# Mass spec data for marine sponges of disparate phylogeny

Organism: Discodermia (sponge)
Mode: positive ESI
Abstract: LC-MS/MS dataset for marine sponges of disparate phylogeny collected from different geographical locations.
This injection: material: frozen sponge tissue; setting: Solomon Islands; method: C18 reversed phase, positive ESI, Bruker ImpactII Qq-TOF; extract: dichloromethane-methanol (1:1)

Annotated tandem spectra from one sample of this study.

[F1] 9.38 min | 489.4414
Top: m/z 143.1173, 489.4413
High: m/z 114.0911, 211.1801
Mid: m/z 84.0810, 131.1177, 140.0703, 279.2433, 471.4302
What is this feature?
Level 4: C31H56N2O2 | [M+H]+.
Fragment ions: 84.0810: C5H10N+ | 114.0911: C6H12NO+ | 131.1177: C6H15N2O+ | 140.0703: C7H10NO2+ | 143.1173: C7H15N2O+ | 211.1801: C12H23N2O+ | 279.2433: C17H31N2O+ | 471.4302: C31H55N2O+ (H2O lost) | 489.4413: C31H57N2O2+ precursor

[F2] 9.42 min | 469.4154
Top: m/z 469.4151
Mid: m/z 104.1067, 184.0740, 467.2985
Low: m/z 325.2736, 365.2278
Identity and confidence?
Unassigned.

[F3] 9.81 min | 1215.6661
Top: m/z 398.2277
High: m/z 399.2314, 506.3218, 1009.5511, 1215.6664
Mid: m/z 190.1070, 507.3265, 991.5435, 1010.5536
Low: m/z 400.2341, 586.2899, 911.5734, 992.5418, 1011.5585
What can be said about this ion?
No confident match or formula.

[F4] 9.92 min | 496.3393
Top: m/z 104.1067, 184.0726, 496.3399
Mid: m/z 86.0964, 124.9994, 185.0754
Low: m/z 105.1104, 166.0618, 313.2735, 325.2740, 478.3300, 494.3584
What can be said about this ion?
LPC 16:0, C24H50NO7P, [M+H]+; lysophosphatidylcholine by its class-specific fragments. Branching and the place of the chain on the backbone are not determined.
Fragment ions: 86.0964: C5H12N+ | 104.1067: C5H14NO+ | 124.9994: C2H6O4P+ | 184.0726: C5H15NO4P+ | 496.3399: C24H51NO7P+ precursor

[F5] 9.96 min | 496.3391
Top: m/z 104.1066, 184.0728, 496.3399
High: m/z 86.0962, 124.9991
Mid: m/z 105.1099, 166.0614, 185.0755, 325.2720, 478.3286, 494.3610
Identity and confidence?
lysophosphatidylcholine; LPC 16:0; C24H50NO7P; [M+H]+. The spectrum gives chain length, not branching or attachment site.
Fragment ions: 86.0962: C5H12N+ | 104.1066: C5H14NO+ | 124.9991: C2H6O4P+ | 166.0614: C5H13NO3P+ | 184.0728: C5H15NO4P+ | 325.2720: C20H37O3+ (C4H14NO4P lost) | 478.3286: C24H49NO6P+ (H2O lost) | 496.3399: C24H51NO7P+ precursor

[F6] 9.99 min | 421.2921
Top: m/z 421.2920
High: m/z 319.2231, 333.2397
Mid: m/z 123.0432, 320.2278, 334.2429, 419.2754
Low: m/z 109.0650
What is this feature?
C23H42NaO5+; most likely C23H42O5 as [M+Na]+. No structure assigned. Estimated probability 0.98.
Fragment ions: 109.0650: C7H9O+ | 123.0432: C7H7O2+ | 319.2231: C18H32NaO3+ (C5H10O2 lost) | 421.2920: C23H42NaO5+ precursor

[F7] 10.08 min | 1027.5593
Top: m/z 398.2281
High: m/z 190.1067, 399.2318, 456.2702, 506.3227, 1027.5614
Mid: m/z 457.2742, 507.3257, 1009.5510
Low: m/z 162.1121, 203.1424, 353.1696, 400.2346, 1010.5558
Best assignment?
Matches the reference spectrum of calyculinamide. Formula C50H83N4O16P, ion [M+H]+, structure COCC(C(O)C(O)C(=O)NCCC(C)c1nc(C=CCC2OC3(CC(O)C2C)OC(C(CC(O)C(C)C(O)C(C)C=C(C)C(C)=CC=CC(C)=CC(N)=O)OC)C(OP(=O)(O)O)C3(C)C)co1)N(C)C. Class: Lipids and lipid-like molecules / Prenol lipids.
Fragment ions: 190.1067: C8H16NO4+ from *C(=O)C(O)C(O)C(COC)N(C)C | 1009.5510: C50H82N4O15P+ (H2O lost) | 1027.5614: C50H84N4O16P+ precursor

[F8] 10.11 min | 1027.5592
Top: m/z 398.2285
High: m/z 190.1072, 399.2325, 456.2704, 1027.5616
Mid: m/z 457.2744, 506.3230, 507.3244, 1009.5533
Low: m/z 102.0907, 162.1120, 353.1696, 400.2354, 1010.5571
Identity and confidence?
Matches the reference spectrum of calyculinamide. Formula C50H83N4O16P, ion [M+H]+, structure COCC(C(O)C(O)C(=O)NCCC(C)c1nc(C=CCC2OC3(CC(O)C2C)OC(C(CC(O)C(C)C(O)C(C)C=C(C)C(C)=CC=CC(C)=CC(N)=O)OC)C(OP(=O)(O)O)C3(C)C)co1)N(C)C.
Fragment ions: 190.1072: C8H16NO4+ from *C(=O)C(O)C(O)C(COC)N(C)C | 1009.5533: C50H82N4O15P+ (H2O lost) | 1027.5616: C50H84N4O16P+ precursor

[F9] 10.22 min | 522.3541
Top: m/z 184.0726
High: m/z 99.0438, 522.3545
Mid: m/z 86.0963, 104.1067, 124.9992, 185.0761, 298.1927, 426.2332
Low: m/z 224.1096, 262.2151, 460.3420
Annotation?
[M+H]+ of LPC 18:1, C26H52NO7P (rule-based lipid annotation).
Fragment ions: 86.0963: C5H12N+ | 99.0438: C5H7O2+ | 104.1067: C5H14NO+ | 124.9992: C2H6O4P+ | 184.0726: C5H15NO4P+ | 522.3545: C26H53NO7P+ precursor

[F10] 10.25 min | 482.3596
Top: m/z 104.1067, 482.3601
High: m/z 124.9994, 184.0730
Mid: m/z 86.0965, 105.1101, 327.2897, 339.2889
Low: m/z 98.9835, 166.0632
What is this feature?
Lipid LPC O-16:0 (C24H52NO6P, [M+H]+), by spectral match.
Fragment ions: 86.0965: C5H12N+ | 98.9835: H4O4P+ | 104.1067: C5H14NO+ | 124.9994: C2H6O4P+ | 166.0632: C5H13NO3P+ | 184.0730: C5H15NO4P+ | 482.3601: C24H53NO6P+ precursor

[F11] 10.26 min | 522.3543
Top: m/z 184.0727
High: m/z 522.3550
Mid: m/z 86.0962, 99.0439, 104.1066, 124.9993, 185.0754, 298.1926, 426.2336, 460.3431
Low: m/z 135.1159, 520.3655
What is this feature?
Level 3: LPC 18:1 | C26H52NO7P | [M+H]+.
Fragment ions: 86.0962: C5H12N+ | 99.0439: C5H7O2+ | 104.1066: C5H14NO+ | 124.9993: C2H6O4P+ | 184.0727: C5H15NO4P+ | 522.3550: C26H53NO7P+ precursor

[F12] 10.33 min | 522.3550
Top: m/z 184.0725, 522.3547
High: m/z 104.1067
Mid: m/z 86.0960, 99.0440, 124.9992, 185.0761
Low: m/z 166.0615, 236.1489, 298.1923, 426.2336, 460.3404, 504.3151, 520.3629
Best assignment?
[M+H]+ of LPC 18:1, C26H52NO7P (rule-based lipid annotation). The chain is known only by its carbons and double bonds.
Fragment ions: 86.0960: C5H12N+ | 99.0440: C5H7O2+ | 104.1067: C5H14NO+ | 124.9992: C2H6O4P+ | 184.0725: C5H15NO4P+ | 522.3547: C26H53NO7P+ precursor

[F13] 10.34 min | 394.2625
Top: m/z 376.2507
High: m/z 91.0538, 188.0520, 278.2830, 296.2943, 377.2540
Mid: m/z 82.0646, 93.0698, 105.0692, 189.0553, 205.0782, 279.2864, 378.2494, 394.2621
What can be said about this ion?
C19H40NO5S+; most likely C19H39NO5S as [M+H]+. No structure assigned. Likely class: Organic sulfuric acids and derivatives. Estimated probability 0.99.
Fragment ions: 82.0646: C5H8N+ | 91.0538: C7H7+ | 93.0698: C7H9+ | 105.0692: C8H9+ | 296.2943: C19H38NO+ (H2O4S lost) | 376.2507: C19H38NO4S+ (H2O lost) | 394.2621: C19H40NO5S+ precursor

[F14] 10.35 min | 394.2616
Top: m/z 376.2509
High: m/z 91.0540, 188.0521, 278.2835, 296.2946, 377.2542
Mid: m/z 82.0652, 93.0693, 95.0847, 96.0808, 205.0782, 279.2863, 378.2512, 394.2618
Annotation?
C19H40NO5S+; most likely C19H39NO5S as [M+H]+. No structure assigned. Likely class: Organic sulfuric acids and derivatives. Estimated probability 0.99.
Fragment ions: 82.0652: C5H8N+ | 91.0540: C7H7+ | 93.0693: C7H9+ | 95.0847: C7H11+ | 96.0808: C6H10N+ | 296.2946: C19H38NO+ (H2O4S lost) | 376.2509: C19H38NO4S+ (H2O lost) | 394.2618: C19H40NO5S+ precursor

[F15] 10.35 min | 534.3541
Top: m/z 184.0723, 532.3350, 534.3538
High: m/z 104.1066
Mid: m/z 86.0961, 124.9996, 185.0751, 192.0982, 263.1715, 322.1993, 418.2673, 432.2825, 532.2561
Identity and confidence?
Level 3: LPC 19:2 | C27H52NO7P | [M+H]+.
Fragment ions: 86.0961: C5H12N+ | 104.1066: C5H14NO+ | 124.9996: C2H6O4P+ | 184.0723: C5H15NO4P+ | 418.2673: C21H41NO5P+ (C6H12O2 lost) | 534.3538: C27H53NO7P+ precursor

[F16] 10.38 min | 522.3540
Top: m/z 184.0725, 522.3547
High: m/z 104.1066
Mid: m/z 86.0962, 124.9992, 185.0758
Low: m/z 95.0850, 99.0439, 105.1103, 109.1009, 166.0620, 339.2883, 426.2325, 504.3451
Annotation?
LPC 18:1, C26H52NO7P, [M+H]+; lysophosphatidylcholine by its class-specific fragments.
Fragment ions: 86.0962: C5H12N+ | 104.1066: C5H14NO+ | 124.9992: C2H6O4P+ | 184.0725: C5H15NO4P+ | 522.3547: C26H53NO7P+ precursor

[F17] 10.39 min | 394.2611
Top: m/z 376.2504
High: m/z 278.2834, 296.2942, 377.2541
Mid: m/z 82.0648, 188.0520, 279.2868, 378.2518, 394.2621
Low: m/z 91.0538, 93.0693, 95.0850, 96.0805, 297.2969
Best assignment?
C19H40NO5S+; most likely C19H39NO5S as [M+H]+. No structure assigned. Likely class: Organic sulfuric acids and derivatives. Estimated probability 0.99.
Fragment ions: 82.0648: C5H8N+ | 296.2942: C19H38NO+ (H2O4S lost) | 376.2504: C19H38NO4S+ (H2O lost) | 394.2621: C19H40NO5S+ precursor

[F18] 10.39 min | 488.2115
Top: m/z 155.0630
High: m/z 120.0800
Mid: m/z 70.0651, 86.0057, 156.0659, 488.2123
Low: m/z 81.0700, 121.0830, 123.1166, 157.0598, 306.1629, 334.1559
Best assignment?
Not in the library, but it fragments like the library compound (C#CCCCC(=CCl)CCC(C)C(=O)N=C(C(=O)N1CCCC1c1nccs1)C(C)C) offset by +26.0157 = +C2H2. That gives C26H34ClN3O2S ([M+H]+). Likely change: C2H2 more (two carbons and a double bond). The link is tentative.
Fragment ions: 70.0651: C4H8N+ | 86.0057: C3H4NS+ | 155.0630: C7H11N2S+ | 488.2123: C26H35ClN3O2S+ precursor

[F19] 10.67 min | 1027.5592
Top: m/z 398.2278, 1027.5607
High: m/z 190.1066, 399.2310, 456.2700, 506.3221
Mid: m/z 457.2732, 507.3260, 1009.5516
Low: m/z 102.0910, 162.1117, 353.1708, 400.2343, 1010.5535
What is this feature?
[M+H]+, C50H83N4O16P, COCC(C(O)C(O)C(=O)NCCC(C)c1nc(C=CCC2OC3(CC(O)C2C)OC(C(CC(O)C(C)C(O)C(C)C=C(C)C(C)=CC=CC(C)=CC(N)=O)OC)C(OP(=O)(O)O)C3(C)C)co1)N(C)C, calyculinamide [level 2]. Belongs to Lipids and lipid-like molecules > Prenol lipids.
Fragment ions: 190.1066: C8H16NO4+ from *C(=O)C(O)C(O)C(COC)N(C)C | 1009.5516: C50H82N4O15P+ (H2O lost) | 1027.5607: C50H84N4O16P+ precursor

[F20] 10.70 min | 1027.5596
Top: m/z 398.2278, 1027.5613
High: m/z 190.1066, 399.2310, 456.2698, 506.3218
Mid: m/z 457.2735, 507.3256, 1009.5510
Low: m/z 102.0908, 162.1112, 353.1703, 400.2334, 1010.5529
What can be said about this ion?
Level 2: calyculinamide | C50H83N4O16P | [M+H]+ | COCC(C(O)C(O)C(=O)NCCC(C)c1nc(C=CCC2OC3(CC(O)C2C)OC(C(CC(O)C(C)C(O)C(C)C=C(C)C(C)=CC=CC(C)=CC(N)=O)OC)C(OP(=O)(O)O)C3(C)C)co1)N(C)C A positional isomer or stereoisomer could give the same spectrum.
Fragment ions: 190.1066: C8H16NO4+ from *C(=O)C(O)C(O)C(COC)N(C)C | 1009.5510: C50H82N4O15P+ (H2O lost) | 1027.5613: C50H84N4O16P+ precursor

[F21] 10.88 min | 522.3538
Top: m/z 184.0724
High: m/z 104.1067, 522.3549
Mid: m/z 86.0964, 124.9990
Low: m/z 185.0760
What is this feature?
Level 3: LPC 18:1 | C26H52NO7P | [M+H]+. Double-bond position and branching are not determined.
Fragment ions: 86.0964: C5H12N+ | 104.1067: C5H14NO+ | 124.9990: C2H6O4P+ | 184.0724: C5H15NO4P+ | 522.3549: C26H53NO7P+ precursor

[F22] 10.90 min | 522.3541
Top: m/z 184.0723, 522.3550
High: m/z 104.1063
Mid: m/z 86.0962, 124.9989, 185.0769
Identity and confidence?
lysophosphatidylcholine; LPC 18:1; C26H52NO7P; [M+H]+. The chain is known only by its carbons and double bonds.
Fragment ions: 86.0962: C5H12N+ | 104.1063: C5H14NO+ | 124.9989: C2H6O4P+ | 184.0723: C5H15NO4P+ | 522.3550: C26H53NO7P+ precursor

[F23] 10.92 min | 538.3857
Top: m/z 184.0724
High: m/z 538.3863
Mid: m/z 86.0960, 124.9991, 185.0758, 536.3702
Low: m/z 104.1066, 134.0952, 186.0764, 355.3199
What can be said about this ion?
Lipid: LPC 19:0 (C27H56NO7P, [M+H]+). The spectrum gives chain length, not branching or attachment site.
Fragment ions: 86.0960: C5H12N+ | 124.9991: C2H6O4P+ | 184.0724: C5H15NO4P+ | 538.3863: C27H57NO7P+ precursor

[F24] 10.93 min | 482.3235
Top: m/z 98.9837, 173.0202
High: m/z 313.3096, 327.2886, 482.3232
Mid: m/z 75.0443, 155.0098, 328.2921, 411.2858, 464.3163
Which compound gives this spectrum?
Ion formula C23H49NO7P+; adduct and structure open. Estimated probability 0.91.
Fragment ions: 75.0443: C3H7O2+ | 98.9837: H4O4P+ | 155.0098: C3H8O5P+ | 173.0202: C3H10O6P+ | 313.3096: C20H41O2+ (C3H8NO5P lost) | 327.2886: C20H39O3+ (C3H10NO4P lost) | 411.2858: C20H44O6P+ (C3H5NO lost) | 482.3232: C23H49NO7P+ precursor

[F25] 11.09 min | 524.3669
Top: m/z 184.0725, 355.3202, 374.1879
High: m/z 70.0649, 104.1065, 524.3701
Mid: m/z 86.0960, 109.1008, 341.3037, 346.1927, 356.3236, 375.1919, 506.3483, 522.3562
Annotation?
Level 3: LPC 18:0 | C26H54NO7P | [M+H]+.
Fragment ions: 70.0649: C4H8N+ | 86.0960: C5H12N+ | 104.1065: C5H14NO+ | 109.1008: C8H13+ | 184.0725: C5H15NO4P+ | 341.3037: C21H41O3+ (C5H14NO4P lost) | 355.3202: C22H43O3+ (C4H12NO4P lost) | 524.3701: C26H55NO7P+ precursor

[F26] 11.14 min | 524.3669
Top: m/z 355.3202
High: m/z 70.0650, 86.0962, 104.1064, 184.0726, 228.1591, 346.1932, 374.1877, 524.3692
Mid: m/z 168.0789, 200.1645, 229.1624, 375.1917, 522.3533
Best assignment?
lysophosphatidylcholine; LPC 18:0; C26H54NO7P; [M+H]+. The spectrum gives chain length, not branching or attachment site.
Fragment ions: 70.0650: C4H8N+ | 86.0962: C5H12N+ | 104.1064: C5H14NO+ | 168.0789: C5H15NO3P+ | 184.0726: C5H15NO4P+ | 200.1645: C11H22NO2+ | 228.1591: C12H22NO3+ | 355.3202: C22H43O3+ (C4H12NO4P lost) | 524.3692: C26H55NO7P+ precursor

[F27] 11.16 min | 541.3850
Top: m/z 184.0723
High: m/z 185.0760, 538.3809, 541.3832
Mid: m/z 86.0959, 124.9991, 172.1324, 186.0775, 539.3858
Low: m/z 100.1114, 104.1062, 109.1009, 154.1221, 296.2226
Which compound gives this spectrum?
No annotation.

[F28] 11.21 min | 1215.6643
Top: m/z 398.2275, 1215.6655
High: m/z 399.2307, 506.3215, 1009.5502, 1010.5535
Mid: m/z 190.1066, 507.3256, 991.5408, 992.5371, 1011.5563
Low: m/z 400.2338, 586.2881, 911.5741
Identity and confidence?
No annotation.

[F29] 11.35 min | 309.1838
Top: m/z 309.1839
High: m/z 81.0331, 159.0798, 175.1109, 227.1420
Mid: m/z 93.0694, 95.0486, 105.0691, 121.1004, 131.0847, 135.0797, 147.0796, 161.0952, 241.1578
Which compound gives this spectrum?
Ion formula C21H25O2+; adduct and structure open. Estimated probability 1.00.
Fragment ions: 81.0331: C5H5O+ | 93.0694: C7H9+ | 95.0486: C6H7O+ | 105.0691: C8H9+ | 121.1004: C9H13+ (C12H12O2 lost) | 131.0847: C10H11+ (C11H14O2 lost) | 135.0797: C9H11O+ (C12H14O lost) | 147.0796: C10H11O+ (C11H14O lost) | 159.0798: C11H11O+ (C10H14O lost) | 161.0952: C11H13O+ (C10H12O lost) | 175.1109: C12H15O+ (C9H10O lost) | 227.1420: C16H19O+ (C5H6O lost) | 241.1578: C17H21O+ (C4H4O lost) | 309.1839: C21H25O2+ precursor
Chance of each structure for C21H24O2 [M+H]+: 7% CC(C=CCc1ccoc1)=CC=CC(C)=CCCc1ccoc1 (in silico) | 5% CC(=CCCc1ccoc1)CC#CC1(C)CCCc2ccoc21 | 88% not listed

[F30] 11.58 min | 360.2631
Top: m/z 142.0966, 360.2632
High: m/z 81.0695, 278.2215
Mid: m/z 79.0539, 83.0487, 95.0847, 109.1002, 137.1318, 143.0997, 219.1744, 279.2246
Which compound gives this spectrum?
C21H34N3O2+; most likely C21H33N3O2 as [M+H]+. No structure assigned. Likely class: Prenol lipids. Estimated probability 0.94.
Fragment ions: 79.0539: C6H7+ | 81.0695: C6H9+ | 83.0487: C5H7O+ | 95.0847: C7H11+ | 109.1002: C8H13+ | 137.1318: C10H17+ | 142.0966: C6H12N3O+ | 219.1744: C15H23O+ (C6H11N3O lost) | 278.2215: C16H28N3O+ (C5H6O lost) | 360.2632: C21H34N3O2+ precursor
Chance of each structure for C21H33N3O2 [M+H]+: 7% dotofide, C=C1CCCC(C)(C)C1CCC(C)=CC(=O)NC(=N)NC(=O)C=C(C)C | 6% CC(C)=CCCC(C)=CCCC(C)=CC(=O)NC(=N)NC(=O)C=C(C)C | 87% not listed
